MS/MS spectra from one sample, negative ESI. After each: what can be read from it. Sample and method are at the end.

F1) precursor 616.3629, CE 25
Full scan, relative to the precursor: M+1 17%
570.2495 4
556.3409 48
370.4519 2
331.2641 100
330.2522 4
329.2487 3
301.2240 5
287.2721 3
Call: lysophosphatidylcholine; LPC 22:4; C30H54NO7P; [M+HCOO]-. tR 1.9 min.
Annotated peaks: 331.2641: C22H35O2-; 556.3409: C29H51NO7P-

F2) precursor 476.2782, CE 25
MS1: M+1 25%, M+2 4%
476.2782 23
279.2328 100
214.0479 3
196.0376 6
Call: C23H43NO7P-; most likely C23H44NO7P as [M-H]-. No structure assigned. Confidence 1.00. tR 1.9 min.
Annotated peaks: 196.0376: C5H11NO5P-; 279.2328: C18H31O2-; 476.2782: C23H43NO7P- (precursor)

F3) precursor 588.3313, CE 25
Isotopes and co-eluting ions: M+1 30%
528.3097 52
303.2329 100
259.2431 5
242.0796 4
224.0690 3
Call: Lipid: LPC 20:4 (C28H50NO7P, [M+HCOO]-). tR 1.9 min.
Annotated peaks: 242.0796: C7H17NO6P-; 259.2431: C19H31-; 303.2329: C20H31O2-; 528.3097: C27H47NO7P-

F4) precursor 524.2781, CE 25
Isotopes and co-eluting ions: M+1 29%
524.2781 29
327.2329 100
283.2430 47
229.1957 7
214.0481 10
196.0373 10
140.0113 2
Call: [M-H]- of LPE 22:6, C27H44NO7P (rule-based lipid annotation). tR 1.9 min.
Annotated peaks: 196.0373: C5H11NO5P-; 214.0481: C5H13NO6P-; 229.1957: C17H25-; 283.2430: C21H31-; 327.2329: C22H31O2-; 524.2781: C27H43NO7P- (precursor)

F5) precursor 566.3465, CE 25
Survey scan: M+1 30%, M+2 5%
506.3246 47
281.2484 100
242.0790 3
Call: LPC 18:1, C26H52NO7P, [M+HCOO]-; lysophosphatidylcholine by its class-specific fragments. tR 1.9 min.
Annotated peaks: 281.2484: C18H33O2-; 506.3246: C25H49NO7P-

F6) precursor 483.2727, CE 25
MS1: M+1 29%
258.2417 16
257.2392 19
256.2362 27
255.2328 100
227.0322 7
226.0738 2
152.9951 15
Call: [M-H]- of LPG 16:0, C22H45O9P (rule-based lipid annotation). tR 1.9 min.
Annotated peaks: 152.9951: C3H6O5P-; 227.0322: C6H12O7P-; 255.2328: C16H31O2-

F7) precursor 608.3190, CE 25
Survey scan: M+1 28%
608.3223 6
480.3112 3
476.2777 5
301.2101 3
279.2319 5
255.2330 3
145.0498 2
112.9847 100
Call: Composition C26H52NNaO11P-; not identified further. This ion alone may not settle the call. Confidence 0.97. tR 1.9 min.
Annotated peaks: 112.9847: C2H2NaO4-; 279.2319: C18H31O2-; 476.2777: C23H43NO7P-; 608.3223: C26H52NNaO11P- (precursor)

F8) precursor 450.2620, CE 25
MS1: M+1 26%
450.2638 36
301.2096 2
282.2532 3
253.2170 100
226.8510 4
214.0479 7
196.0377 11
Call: LPE 16:1, C21H42NO7P, [M-H]-; lysophosphatidylethanolamine by its class-specific fragments. tR 2.0 min.
Annotated peaks: 196.0377: C5H11NO5P-; 214.0479: C5H13NO6P-; 253.2170: C16H29O2-; 450.2638: C21H41NO7P- (precursor)

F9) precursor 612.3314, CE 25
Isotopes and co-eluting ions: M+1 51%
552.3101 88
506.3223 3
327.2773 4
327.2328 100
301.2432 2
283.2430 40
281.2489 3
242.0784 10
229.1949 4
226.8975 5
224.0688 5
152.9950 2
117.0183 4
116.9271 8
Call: LPC 22:6, C30H50NO7P, [M+HCOO]-; lysophosphatidylcholine by its class-specific fragments. tR 2.0 min.
Annotated peaks: 224.0688: C7H15NO5P-; 283.2430: C21H31-; 327.2328: C22H31O2-; 552.3101: C29H47NO7P-

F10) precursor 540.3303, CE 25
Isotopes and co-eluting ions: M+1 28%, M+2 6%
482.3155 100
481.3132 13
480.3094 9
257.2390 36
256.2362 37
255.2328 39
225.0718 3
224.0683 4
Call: Lipid: LPC 16:0 (C24H50NO7P, [M+HCOO]-). tR 2.0 min.
Annotated peaks: 224.0683: C7H15NO5P-; 255.2328: C16H31O2-; 480.3094: C23H47NO7P-

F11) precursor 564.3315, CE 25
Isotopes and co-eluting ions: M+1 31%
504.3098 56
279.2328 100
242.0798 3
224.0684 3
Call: lysophosphatidylcholine; LPC 18:2; C26H50NO7P; [M+HCOO]-. Double-bond position and branching are not determined. tR 2.0 min.
Annotated peaks: 279.2328: C18H31O2-; 504.3098: C25H47NO7P-

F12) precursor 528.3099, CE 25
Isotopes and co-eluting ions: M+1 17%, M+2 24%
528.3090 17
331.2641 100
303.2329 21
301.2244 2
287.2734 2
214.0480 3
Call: Lipid: LPE 22:4 (C27H48NO7P, [M-H]-). tR 2.0 min.
Annotated peaks: 303.2329: C20H31O2-; 331.2641: C22H35O2-; 528.3090: C27H47NO7P- (precursor)

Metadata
Sample origin: Mus musculus
Acquired on: Thermo Q Exactive Plus Orbitrap
This injection: material: liver; method: negative mode, reversed phase C18; genotype: wild type; treatment: 24 h fasting, no NAC; chromatography: Reversed phase; ACQUITY UPLC CSH C18 (100 x 2.1mm,1.7um)
Title: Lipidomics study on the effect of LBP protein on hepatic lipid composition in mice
